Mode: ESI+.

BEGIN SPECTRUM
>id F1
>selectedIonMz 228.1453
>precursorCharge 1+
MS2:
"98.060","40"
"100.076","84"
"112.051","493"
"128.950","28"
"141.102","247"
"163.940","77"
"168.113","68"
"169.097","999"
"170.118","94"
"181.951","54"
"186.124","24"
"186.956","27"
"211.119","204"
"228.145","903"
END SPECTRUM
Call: Ion C9H18N5O2+, likely [M+H]+ of C9H17N5O2; structure open. Class: Carboxylic acids and derivatives. Estimated probability 0.93. Retention 1.4 min.
Structure candidates for C9H17N5O2 [M+H]+, most likely first: CC1NC(=O)C(CCCNC(=N)N)NC1=O (in silico): 0.15; CCN1C(=O)NC(=O)C1CCCN=C(N)N: 0.03; something else: 0.82
Peak formulas, by exact mass: 98.060 C5H8NO+; 100.076 C5H10NO+; 112.051 C4H6N3O+; 141.102 C7H13N2O+; 168.113 C8H14N3O+; 169.097 C8H13N2O2+; 211.119 C9H15N4O2+; 228.145 precursor

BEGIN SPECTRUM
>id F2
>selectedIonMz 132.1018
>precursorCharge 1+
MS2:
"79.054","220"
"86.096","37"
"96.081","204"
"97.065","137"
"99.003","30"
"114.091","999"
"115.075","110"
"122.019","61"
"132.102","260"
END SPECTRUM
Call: Ion C6H14NO2+, likely [M+H]+ of C6H13NO2; structure open. Estimated probability 1.00. Retention 1.4 min.
Structure candidates for C6H13NO2 [M+H]+, most likely first: Aminocaproic acid, NCCCCCC(=O)O: 0.23; NCCCCC(O)C=O (in silico): 0.04; something else: 0.73
Peak formulas, by exact mass: 79.054 C6H7+; 96.081 C6H10N+; 97.065 C6H9O+; 114.091 C6H12NO+; 115.075 C6H11O2+; 132.102 precursor

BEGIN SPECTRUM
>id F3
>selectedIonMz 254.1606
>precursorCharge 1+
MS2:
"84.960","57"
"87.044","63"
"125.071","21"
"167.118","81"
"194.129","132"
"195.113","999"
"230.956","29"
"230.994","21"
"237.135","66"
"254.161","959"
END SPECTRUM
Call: Ion C11H20N5O2+, likely [M+H]+ of C11H19N5O2; structure open. Class: Carboxylic acids and derivatives. Estimated probability 0.96. Retention 3.4 min.
Structure candidates for C11H19N5O2 [M+H]+, most likely first: Verpacamide A, NC(N)=NCCCC1NC(=O)C2CCCN2C1=O: 0.35; something else: 0.65
Peak formulas, by exact mass: 87.044 C4H7O2+; 167.118 C9H15N2O+; 194.129 C10H16N3O+; 195.113 C10H15N2O2+; 237.135 C11H17N4O2+; 254.161 precursor

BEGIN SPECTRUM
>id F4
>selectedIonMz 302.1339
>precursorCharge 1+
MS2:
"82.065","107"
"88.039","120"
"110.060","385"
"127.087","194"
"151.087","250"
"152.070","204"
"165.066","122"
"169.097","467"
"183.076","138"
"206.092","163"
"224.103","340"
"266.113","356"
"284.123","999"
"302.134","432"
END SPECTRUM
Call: Ion C12H20N3O6+, likely [M+H]+ of C12H19N3O6; structure open. Estimated probability 0.72. Retention 1.3 min.
Peak formulas, by exact mass: 82.065 C5H8N+; 88.039 C3H6NO2+; 110.060 C6H8NO+; 127.087 C6H11N2O+; 151.087 C8H11N2O+; 152.070 C8H10NO2+; 165.066 C8H9N2O2+; 169.097 C8H13N2O2+; 183.076 C8H11N2O3+; 206.092 C10H12N3O2+; 224.103 C10H14N3O3+; 266.113 C12H16N3O4+; 284.123 C12H18N3O5+; 302.134 precursor

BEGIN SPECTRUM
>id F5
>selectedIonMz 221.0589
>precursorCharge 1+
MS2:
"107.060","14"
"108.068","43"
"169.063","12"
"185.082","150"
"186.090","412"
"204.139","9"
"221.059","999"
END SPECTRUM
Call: Ion C10H10ClN4+, likely [M+H]+ of C10H9ClN4; structure open. Estimated probability 0.98. Retention 1.5 min.
Structure candidates for C10H9ClN4 [M+H]+, most likely first: 4-N-(6-chloropyridazin-3-yl)benzene-1,4-diamine, Nc1ccc(Nc2ccc(Cl)nn2)cc1: 0.15; 4-N-(5-chloropyrimidin-2-yl)benzene-1,4-diamine, Nc1ccc(Nc2ncc(Cl)cn2)cc1: 0.04; Nc1ccc(Nc2nccc(Cl)n2)cc1 (in silico): 0.03; something else: 0.78
Peak formulas, by exact mass: 108.068 C6H8N2+•; 185.082 C10H9N4+; 186.090 C10H10N4+•; 221.059 precursor

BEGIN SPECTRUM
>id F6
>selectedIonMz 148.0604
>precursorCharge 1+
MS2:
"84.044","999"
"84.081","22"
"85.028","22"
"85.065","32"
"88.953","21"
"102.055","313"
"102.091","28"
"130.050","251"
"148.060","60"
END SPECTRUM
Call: C5H9NO4, seen as [M+H]+; assigned to glutamic acid, NC(CCC(=O)O)C(=O)O. Class: Carboxylic acids and derivatives. Estimated probability 0.93. Retention 1.2 min.
Structure candidates for C5H9NO4 [M+H]+, most likely first: glutamic acid, NC(CCC(=O)O)C(=O)O: 0.93; something else: 0.07
Peak formulas, by exact mass: 84.044 C4H6NO+; 102.055 C4H8NO2+; 130.050 C5H8NO3+; 148.060 precursor

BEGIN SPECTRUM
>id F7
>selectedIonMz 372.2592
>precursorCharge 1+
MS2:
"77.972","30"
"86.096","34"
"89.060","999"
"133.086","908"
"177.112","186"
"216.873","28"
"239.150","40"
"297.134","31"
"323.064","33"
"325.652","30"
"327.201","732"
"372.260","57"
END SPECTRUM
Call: Ion C16H38NO8+, likely [M+NH4]+ of C16H34O8; structure open. Class: Organooxygen compounds. Estimated probability 0.94. Retention 6.2 min.
Structure candidates for C16H34O8 [M+NH4]+, most likely first: CCOCCOCCOCCOCCOCCOCCOCCO: 0.20; something else: 0.80
Peak formulas, by exact mass: 89.060 C4H9O2+; 133.086 C6H13O3+; 177.112 C8H17O4+; 327.201 C14H31O8+; 372.260 precursor

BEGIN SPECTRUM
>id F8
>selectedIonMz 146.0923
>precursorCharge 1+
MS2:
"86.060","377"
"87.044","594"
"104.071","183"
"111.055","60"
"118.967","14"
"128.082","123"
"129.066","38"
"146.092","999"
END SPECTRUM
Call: Level 2: 4-guanidinobutanoic acid | C5H11N3O2 | [M+H]+ | N=C(N)NCCCC(=O)O. Class: Organic acids and derivatives / Carboxylic acids and derivatives. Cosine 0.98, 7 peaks. Retention 1.3 min.
Peak formulas, by exact mass: 86.060 C4H8NO+; 87.044 C4H7O2+; 104.071 C4H10NO2+; 111.055 C5H7N2O+; 128.082 C5H10N3O+; 129.066 C5H9N2O2+; 146.092 precursor

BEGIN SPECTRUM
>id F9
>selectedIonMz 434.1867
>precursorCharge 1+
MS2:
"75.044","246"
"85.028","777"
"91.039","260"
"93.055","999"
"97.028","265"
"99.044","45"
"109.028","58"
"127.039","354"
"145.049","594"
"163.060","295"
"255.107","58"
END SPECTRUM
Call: Ion C15H32NO13+, likely [M+NH4]+ of C15H28O13; structure open. Class: Glycerolipids. Estimated probability 0.97. Retention 1.3 min.
Structure candidates for C15H28O13 [M+NH4]+, most likely first: OCC(O)COC1OC(COC2OC(CO)C(O)C(O)C2O)C(O)C(O)C1O: 0.09; OCC1OC(OCC(O)COC2OC(CO)C(O)C(O)C2O)C(O)C(O)C1O: 0.05; 2-(D-glucopyranosyloxy)-3-hydroxypropyl D-galactopyranoside, OCC(COC1OC(CO)C(O)C(O)C1O)OC1OC(CO)C(O)C(O)C1O: 0.04; something else: 0.82
Peak formulas, by exact mass: 75.044 C3H7O2+; 85.028 C4H5O2+; 91.039 C3H7O3+; 93.055 C3H9O3+; 97.028 C5H5O2+; 99.044 C5H7O2+; 109.028 C6H5O2+; 127.039 C6H7O3+; 145.049 C6H9O4+; 163.060 C6H11O5+; 255.107 C9H19O8+

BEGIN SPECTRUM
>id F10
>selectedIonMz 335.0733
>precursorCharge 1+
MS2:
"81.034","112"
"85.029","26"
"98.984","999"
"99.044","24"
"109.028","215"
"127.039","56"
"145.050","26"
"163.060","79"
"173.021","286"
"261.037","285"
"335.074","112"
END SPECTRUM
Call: Ion C9H20O11P+, likely [M+H]+ of C9H19O11P; structure open. Class: Glycerophospholipids. Estimated probability 1.00. Retention 4.0 min.
Structure candidates for C9H19O11P [M+H]+, most likely first: Glycerylphosphoinositol, O=P(O)(OCC(O)CO)OC1C(O)C(O)C(O)C(O)C1O: 0.39; O=P(O)(OCC(O)CO)OC1OC(CO)C(O)C(O)C1O: 0.04; O=P(O)(OC(CO)CO)OC1C(O)C(O)C(O)C(O)C1O (in silico): 0.03; something else: 0.54
Peak formulas, by exact mass: 81.034 C5H5O+; 98.984 H4O4P+; 109.028 C6H5O2+; 127.039 C6H7O3+; 163.060 C6H11O5+; 173.021 C3H10O6P+; 261.037 C6H14O9P+; 335.074 precursor

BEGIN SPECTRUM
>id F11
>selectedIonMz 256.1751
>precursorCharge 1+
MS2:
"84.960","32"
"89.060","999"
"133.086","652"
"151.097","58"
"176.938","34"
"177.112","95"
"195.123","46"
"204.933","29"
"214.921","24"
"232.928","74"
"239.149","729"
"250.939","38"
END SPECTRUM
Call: C10H22O6, seen as [M+NH4]+; assigned to pentaethylene glycol, OCCOCCOCCOCCOCCO. Estimated probability 0.91. Retention 6.0 min.
Structure candidates for C10H22O6 [M+NH4]+, most likely first: pentaethylene glycol, OCCOCCOCCOCCOCCO: 0.91; something else: 0.09
Peak formulas, by exact mass: 89.060 C4H9O2+; 133.086 C6H13O3+; 151.097 C6H15O4+; 177.112 C8H17O4+; 195.123 C8H19O5+; 239.149 C10H23O6+

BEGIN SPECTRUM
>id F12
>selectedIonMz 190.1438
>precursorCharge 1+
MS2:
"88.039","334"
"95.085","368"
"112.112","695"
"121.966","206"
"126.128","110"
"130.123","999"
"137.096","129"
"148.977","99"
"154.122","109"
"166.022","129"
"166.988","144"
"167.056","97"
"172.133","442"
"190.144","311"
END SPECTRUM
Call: Ion C9H20NO3+, likely [M+H]+ of C9H19NO3; structure open. Class: Carboxylic acids and derivatives. Estimated probability 0.97. Retention 6.1 min.
Structure candidates for C9H19NO3 [M+H]+, most likely first: CCCCCC(O)C(N)CC(=O)O (in silico): 0.19; CCCCC(O)CC(N)CC(=O)O (in silico): 0.03; something else: 0.78
Peak formulas, by exact mass: 88.039 C3H6NO2+; 95.085 C7H11+; 112.112 C7H14N+; 126.128 C8H16N+; 130.123 C7H16NO+; 137.096 C9H13O+; 154.122 C9H16NO+; 172.133 C9H18NO2+; 190.144 precursor

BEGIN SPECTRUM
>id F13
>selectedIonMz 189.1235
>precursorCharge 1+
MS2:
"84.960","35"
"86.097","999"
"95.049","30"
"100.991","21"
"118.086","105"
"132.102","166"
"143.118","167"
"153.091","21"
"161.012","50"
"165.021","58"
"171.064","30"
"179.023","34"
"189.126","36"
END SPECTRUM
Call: Ion C8H17N2O3+, likely [M+H]+ of C8H16N2O3; structure open. Estimated probability 0.94. Retention 1.5 min.
Structure candidates for C8H16N2O3 [M+H]+, most likely first: Gly-Ile, CCC(C)C(NC(=O)CN)C(=O)O: 0.15; Gly-Leu, CC(C)CC(NC(=O)CN)C(=O)O: 0.12; something else: 0.73
Peak formulas, by exact mass: 86.097 C5H12N+; 118.086 C5H12NO2+; 132.102 C6H14NO2+; 143.118 C7H15N2O+

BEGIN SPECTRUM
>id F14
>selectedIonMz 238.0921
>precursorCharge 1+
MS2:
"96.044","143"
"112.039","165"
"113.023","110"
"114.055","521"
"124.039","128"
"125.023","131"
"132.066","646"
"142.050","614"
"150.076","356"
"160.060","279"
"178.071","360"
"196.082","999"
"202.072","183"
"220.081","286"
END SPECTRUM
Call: Ion C8H16NO7+, likely [M+H]+ of C8H15NO7; structure open. Class: Carboxylic acids and derivatives. Estimated probability 0.99. Retention 1.8 min.
Structure candidates for C8H15NO7 [M+H]+, most likely first: N-acetyl-glucosaminic acid, CC(=O)NC(C(=O)O)C(O)C(O)C(O)CO: 0.27; CC(=O)OC(C(N)C(=O)O)C(O)C(O)CO (in silico): 0.04; CC(=O)OC(C(O)CO)C(O)C(N)C(=O)O (in silico): 0.04; something else: 0.65
Peak formulas, by exact mass: 96.044 C5H6NO+; 112.039 C5H6NO2+; 113.023 C5H5O3+; 114.055 C5H8NO2+; 124.039 C6H6NO2+; 125.023 C6H5O3+; 132.066 C5H10NO3+; 142.050 C6H8NO3+; 150.076 C5H12NO4+; 160.060 C6H10NO4+; 178.071 C6H12NO5+; 196.082 C6H14NO6+; 202.072 C8H12NO5+; 220.081 C8H14NO6+

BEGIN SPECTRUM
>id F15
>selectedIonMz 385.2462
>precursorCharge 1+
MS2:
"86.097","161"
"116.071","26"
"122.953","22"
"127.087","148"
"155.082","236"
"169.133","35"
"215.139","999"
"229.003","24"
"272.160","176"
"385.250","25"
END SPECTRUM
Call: Ion C18H33N4O5+, likely [M+H]+ of C18H32N4O5; structure open. Class: Polypeptides. Estimated probability 0.99. Retention 6.0 min.
Structure candidates for C18H32N4O5 [M+H]+, most likely first: CCC(C)C(N)C(=O)NCC(=O)N1CCCC1C(=O)NC(C(=O)O)C(C)C (in silico): 0.11; CC(C)CC(N)C(=O)NCC(=O)N1CCCC1C(=O)NC(C(=O)O)C(C)C (in silico): 0.11; something else: 0.78
Peak formulas, by exact mass: 86.097 C5H12N+; 127.087 C6H11N2O+; 155.082 C7H11N2O2+; 215.139 C10H19N2O3+; 272.160 C12H22N3O4+

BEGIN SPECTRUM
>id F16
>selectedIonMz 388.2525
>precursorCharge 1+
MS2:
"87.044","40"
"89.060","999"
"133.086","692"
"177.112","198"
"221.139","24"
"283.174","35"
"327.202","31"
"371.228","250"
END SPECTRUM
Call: C16H34O9, seen as [M+NH4]+; assigned to Octaethylene glycol, OCCOCCOCCOCCOCCOCCOCCOCCO. Estimated probability 0.91. Retention 6.4 min.
Structure candidates for C16H34O9 [M+NH4]+, most likely first: Octaethylene glycol, OCCOCCOCCOCCOCCOCCOCCOCCO: 0.91; something else: 0.09
Peak formulas, by exact mass: 87.044 C4H7O2+; 89.060 C4H9O2+; 133.086 C6H13O3+; 177.112 C8H17O4+; 371.228 C16H35O9+

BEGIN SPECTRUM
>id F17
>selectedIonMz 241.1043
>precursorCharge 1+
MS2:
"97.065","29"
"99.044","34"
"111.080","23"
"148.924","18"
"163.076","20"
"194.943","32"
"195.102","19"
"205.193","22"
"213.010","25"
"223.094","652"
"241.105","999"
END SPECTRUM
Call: Ion C10H18NaO5+, likely [M+Na]+ of C10H18O5; structure open. Estimated probability 0.93. Retention 6.1 min.
Peak formulas, by exact mass: 97.065 C6H9O+; 99.044 C5H7O2+; 223.094 C10H16NaO4+; 241.105 precursor

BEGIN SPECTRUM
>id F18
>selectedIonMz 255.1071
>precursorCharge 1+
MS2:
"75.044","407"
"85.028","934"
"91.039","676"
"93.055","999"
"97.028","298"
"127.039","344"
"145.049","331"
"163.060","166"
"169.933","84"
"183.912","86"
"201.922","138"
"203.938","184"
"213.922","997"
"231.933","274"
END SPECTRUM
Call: Ion C9H19O8+, likely [M+H]+ of C9H18O8; structure open. Estimated probability 0.94. Retention 1.2 min.
Structure candidates for C9H18O8 [M+H]+, most likely first: OCC(O)COC1OC(CO)C(O)C(O)C1O: 0.52; 2-(alpha-galactosyl)glycerol, OCC(CO)OC1OC(CO)C(O)C(O)C1O: 0.23; OCC(O)COC1(O)COC(C(O)CO)C1O: 0.03; something else: 0.22
Peak formulas, by exact mass: 75.044 C3H7O2+; 85.028 C4H5O2+; 91.039 C3H7O3+; 93.055 C3H9O3+; 97.028 C5H5O2+; 127.039 C6H7O3+; 145.049 C6H9O4+; 163.060 C6H11O5+

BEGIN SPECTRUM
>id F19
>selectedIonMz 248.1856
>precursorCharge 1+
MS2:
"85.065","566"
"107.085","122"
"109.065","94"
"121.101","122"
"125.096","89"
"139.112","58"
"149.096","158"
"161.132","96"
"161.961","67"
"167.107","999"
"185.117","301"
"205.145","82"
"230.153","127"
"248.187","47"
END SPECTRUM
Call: Ion C12H26NO4+, likely [M+NH4]+ of C12H22O4; structure open. Estimated probability 0.93. Retention 6.1 min.
Peak formulas, by exact mass: 85.065 C5H9O+; 107.085 C8H11+; 109.065 C7H9O+; 121.101 C9H13+; 125.096 C8H13O+; 139.112 C9H15O+; 149.096 C10H13O+; 167.107 C10H15O2+; 185.117 C10H17O3+; 248.187 precursor

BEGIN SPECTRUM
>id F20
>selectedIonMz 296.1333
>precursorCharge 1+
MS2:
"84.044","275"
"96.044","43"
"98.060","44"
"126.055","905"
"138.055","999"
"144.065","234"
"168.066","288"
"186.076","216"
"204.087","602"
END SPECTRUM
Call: Ion C11H22NO8+, likely [M+H]+ of C11H21NO8; structure open. Class: Organooxygen compounds. Estimated probability 0.99. Retention 1.4 min.
Peak formulas, by exact mass: 84.044 C4H6NO+; 96.044 C5H6NO+; 98.060 C5H8NO+; 126.055 C6H8NO2+; 138.055 C7H8NO2+; 144.065 C6H10NO3+; 168.066 C8H10NO3+; 186.076 C8H12NO4+; 204.087 C8H14NO5+

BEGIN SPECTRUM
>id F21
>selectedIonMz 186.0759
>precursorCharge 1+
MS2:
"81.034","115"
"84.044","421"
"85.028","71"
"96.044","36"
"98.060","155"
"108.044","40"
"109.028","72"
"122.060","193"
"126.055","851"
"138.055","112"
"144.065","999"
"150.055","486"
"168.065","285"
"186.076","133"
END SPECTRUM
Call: Ion formula C8H12NO4+; adduct and structure open. Estimated probability 1.00. Retention 1.5 min.
Peak formulas, by exact mass: 81.034 C5H5O+; 84.044 C4H6NO+; 85.028 C4H5O2+; 98.060 C5H8NO+; 109.028 C6H5O2+; 122.060 C7H8NO+; 126.055 C6H8NO2+; 138.055 C7H8NO2+; 144.065 C6H10NO3+; 150.055 C8H8NO2+; 168.065 C8H10NO3+; 186.076 precursor

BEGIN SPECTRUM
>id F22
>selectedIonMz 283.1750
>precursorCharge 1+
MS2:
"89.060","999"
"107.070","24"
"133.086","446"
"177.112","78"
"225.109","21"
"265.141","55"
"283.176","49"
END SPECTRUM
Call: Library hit: Hexaethylene glycol; C12H26O7; [M+H]+; OCCOCCOCCOCCOCCOCCO. A positional isomer or stereoisomer could give the same spectrum. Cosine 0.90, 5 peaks. Retention 6.2 min.
Peak formulas, by exact mass: 89.060 C4H9O2+; 133.086 C6H13O3+; 177.112 C8H17O4+; 283.176 precursor

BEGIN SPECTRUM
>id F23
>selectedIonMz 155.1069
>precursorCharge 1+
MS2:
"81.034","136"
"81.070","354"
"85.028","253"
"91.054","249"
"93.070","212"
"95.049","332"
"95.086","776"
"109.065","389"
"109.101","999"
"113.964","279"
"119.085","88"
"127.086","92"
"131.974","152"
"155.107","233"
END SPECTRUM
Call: Ion C9H15O2+, likely [M+H]+ of C9H14O2; structure open. Estimated probability 0.99. Retention 3.9 min.
Structure candidates for C9H14O2 [M+H]+, most likely first: 2-nonen-4-olide, CCCCCC1C=CC(=O)O1: 0.30; something else: 0.70
Peak formulas, by exact mass: 81.034 C5H5O+; 81.070 C6H9+; 85.028 C4H5O2+; 91.054 C7H7+; 93.070 C7H9+; 95.049 C6H7O+; 95.086 C7H11+; 109.065 C7H9O+; 109.101 C8H13+; 119.085 C9H11+; 155.107 precursor

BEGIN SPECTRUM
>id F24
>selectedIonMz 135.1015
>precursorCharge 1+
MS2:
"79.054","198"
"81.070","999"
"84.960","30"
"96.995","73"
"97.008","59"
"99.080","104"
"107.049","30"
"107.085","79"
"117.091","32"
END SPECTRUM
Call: Ion C6H15O3+, likely [M+H]+ of C6H14O3; structure open. Estimated probability 1.00. Retention 2.9 min.
Structure candidates for C6H14O3 [M+H]+, most likely first: 1,2,6-Hexanetriol, OCCCCC(O)CO: 0.35; 3-methylpentane-1,2,4-triol, CC(O)C(C)C(O)CO: 0.05; hexane-1,2,4-triol, CCC(O)CC(O)CO: 0.05; Trimethylolpropane, CCC(CO)(CO)CO: 0.05; something else: 0.50
Peak formulas, by exact mass: 81.070 C6H9+; 99.080 C6H11O+

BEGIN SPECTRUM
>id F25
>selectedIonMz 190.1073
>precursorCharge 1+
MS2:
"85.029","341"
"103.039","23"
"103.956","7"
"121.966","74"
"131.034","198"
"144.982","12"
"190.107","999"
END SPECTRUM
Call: Ion formula C8H16NO4+; adduct and structure open. Estimated probability 1.00. Retention 1.3 min.
Peak formulas, by exact mass: 85.029 C4H5O2+; 103.039 C4H7O3+; 131.034 C5H7O4+; 190.107 precursor

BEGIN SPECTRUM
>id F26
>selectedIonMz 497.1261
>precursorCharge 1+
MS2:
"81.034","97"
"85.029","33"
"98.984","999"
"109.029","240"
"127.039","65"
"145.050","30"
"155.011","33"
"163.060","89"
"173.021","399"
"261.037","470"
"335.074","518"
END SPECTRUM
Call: Ion C15H30O16P+, likely [M+H]+ of C15H29O16P; structure open. Estimated probability 0.99. Retention 4.0 min.
Structure candidates for C15H29O16P [M+H]+, most likely first: O=P(O)(OCC(O)CO)OC1C(O)C(O)C(O)C(O)C1OC1OC(CO)C(O)C(O)C1O (in silico): 0.10; O=P(O)(OCC(CO)OC1OC(CO)C(O)C(O)C1O)OC1C(O)C(O)C(O)C(O)C1O (in silico): 0.03; something else: 0.87
Peak formulas, by exact mass: 81.034 C5H5O+; 98.984 H4O4P+; 109.029 C6H5O2+; 127.039 C6H7O3+; 163.060 C6H11O5+; 173.021 C3H10O6P+; 261.037 C6H14O9P+; 335.074 C9H20O11P+

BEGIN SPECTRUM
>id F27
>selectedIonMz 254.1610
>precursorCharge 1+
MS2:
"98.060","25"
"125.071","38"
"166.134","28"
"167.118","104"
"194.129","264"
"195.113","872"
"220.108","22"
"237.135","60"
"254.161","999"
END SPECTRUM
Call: Ion C11H20N5O2+, likely [M+H]+ of C11H19N5O2; structure open. Class: Carboxylic acids and derivatives. Estimated probability 0.98. Retention 1.5 min.
Structure candidates for C11H19N5O2 [M+H]+, most likely first: Verpacamide A, NC(N)=NCCCC1NC(=O)C2CCCN2C1=O: 0.43; something else: 0.57
Peak formulas, by exact mass: 125.071 C6H9N2O+; 167.118 C9H15N2O+; 194.129 C10H16N3O+; 195.113 C10H15N2O2+; 237.135 C11H17N4O2+; 254.161 precursor

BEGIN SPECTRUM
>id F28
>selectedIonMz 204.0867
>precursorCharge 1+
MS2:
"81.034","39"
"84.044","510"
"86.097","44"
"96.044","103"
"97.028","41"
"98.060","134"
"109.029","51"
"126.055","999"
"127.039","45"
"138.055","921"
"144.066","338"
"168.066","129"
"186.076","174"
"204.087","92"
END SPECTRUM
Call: Ion formula C8H14NO5+; adduct and structure open. Class: Organooxygen compounds. Estimated probability 1.00. Retention 1.4 min.
Peak formulas, by exact mass: 84.044 C4H6NO+; 86.097 C5H12N+; 96.044 C5H6NO+; 97.028 C5H5O2+; 98.060 C5H8NO+; 109.029 C6H5O2+; 126.055 C6H8NO2+; 127.039 C6H7O3+; 138.055 C7H8NO2+; 144.066 C6H10NO3+; 168.066 C8H10NO3+; 186.076 C8H12NO4+; 204.087 precursor

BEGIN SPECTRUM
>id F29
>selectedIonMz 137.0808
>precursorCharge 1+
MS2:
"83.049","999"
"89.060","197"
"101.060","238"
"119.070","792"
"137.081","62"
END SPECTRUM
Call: Ion C5H13O4+, likely [M+H]+ of C5H12O4; structure open. Estimated probability 1.00. Retention 1.3 min.
Structure candidates for C5H12O4 [M+H]+, most likely first: Pentaerythritol, OCC(CO)(CO)CO: 0.41; 2-Methylerythritol, CC(O)(CO)C(O)CO: 0.12; 2-Deoxy-erythro-pentitol, OCCC(O)C(O)CO: 0.07; 2-(hydroxymethyl)-2-methylpropane-1,1,3-triol, CC(CO)(CO)C(O)O: 0.06; 3-deoxyarabinitol, OCC(O)CC(O)CO: 0.05; something else: 0.29
Peak formulas, by exact mass: 83.049 C5H7O+; 89.060 C4H9O2+; 101.060 C5H9O2+; 119.070 C5H11O3+; 137.081 precursor

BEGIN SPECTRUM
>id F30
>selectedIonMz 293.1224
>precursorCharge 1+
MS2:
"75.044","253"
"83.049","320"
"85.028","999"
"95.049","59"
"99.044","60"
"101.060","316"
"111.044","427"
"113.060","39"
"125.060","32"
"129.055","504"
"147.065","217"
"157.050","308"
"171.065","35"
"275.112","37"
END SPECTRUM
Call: Best ion formula, uncertain: C12H21O8+. Estimated probability 0.77. Retention 6.1 min.
Peak formulas, by exact mass: 75.044 C3H7O2+; 83.049 C5H7O+; 85.028 C4H5O2+; 95.049 C6H7O+; 99.044 C5H7O2+; 101.060 C5H9O2+; 111.044 C6H7O2+; 129.055 C6H9O3+; 147.065 C6H11O4+; 157.050 C7H9O4+

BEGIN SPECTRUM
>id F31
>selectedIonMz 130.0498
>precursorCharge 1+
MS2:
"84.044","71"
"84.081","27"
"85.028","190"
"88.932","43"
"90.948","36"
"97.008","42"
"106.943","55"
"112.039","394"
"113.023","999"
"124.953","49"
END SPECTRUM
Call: Ion formula C5H8NO3+; adduct and structure open. Estimated probability 0.99. Retention 3.9 min.
Peak formulas, by exact mass: 84.044 C4H6NO+; 85.028 C4H5O2+; 112.039 C5H6NO2+; 113.023 C5H5O3+

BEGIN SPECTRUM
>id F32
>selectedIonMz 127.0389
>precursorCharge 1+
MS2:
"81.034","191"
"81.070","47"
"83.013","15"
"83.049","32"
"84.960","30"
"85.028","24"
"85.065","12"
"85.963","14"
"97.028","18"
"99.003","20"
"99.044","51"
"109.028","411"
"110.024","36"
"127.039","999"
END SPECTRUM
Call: Ion formula C6H7O3+; adduct and structure open. Estimated probability 1.00. Retention 3.6 min.
Peak formulas, by exact mass: 81.034 C5H5O+; 83.049 C5H7O+; 85.028 C4H5O2+; 97.028 C5H5O2+; 99.044 C5H7O2+; 109.028 C6H5O2+; 127.039 precursor

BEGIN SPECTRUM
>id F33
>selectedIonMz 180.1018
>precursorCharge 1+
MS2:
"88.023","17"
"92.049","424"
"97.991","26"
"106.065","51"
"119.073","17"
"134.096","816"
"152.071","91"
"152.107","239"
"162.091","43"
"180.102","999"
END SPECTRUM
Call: Level 3: C10H13NO2 | [M+H]+ | fusaric acid or isomer | CCCCc1ccc(C(=O)O)nc1. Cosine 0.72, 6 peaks. Retention 6.2 min.
Peak formulas, by exact mass: 92.049 C6H6N+; 106.065 C7H8N+; 134.096 C9H12N+; 152.107 C9H14NO+; 162.091 C10H12NO+; 180.102 precursor
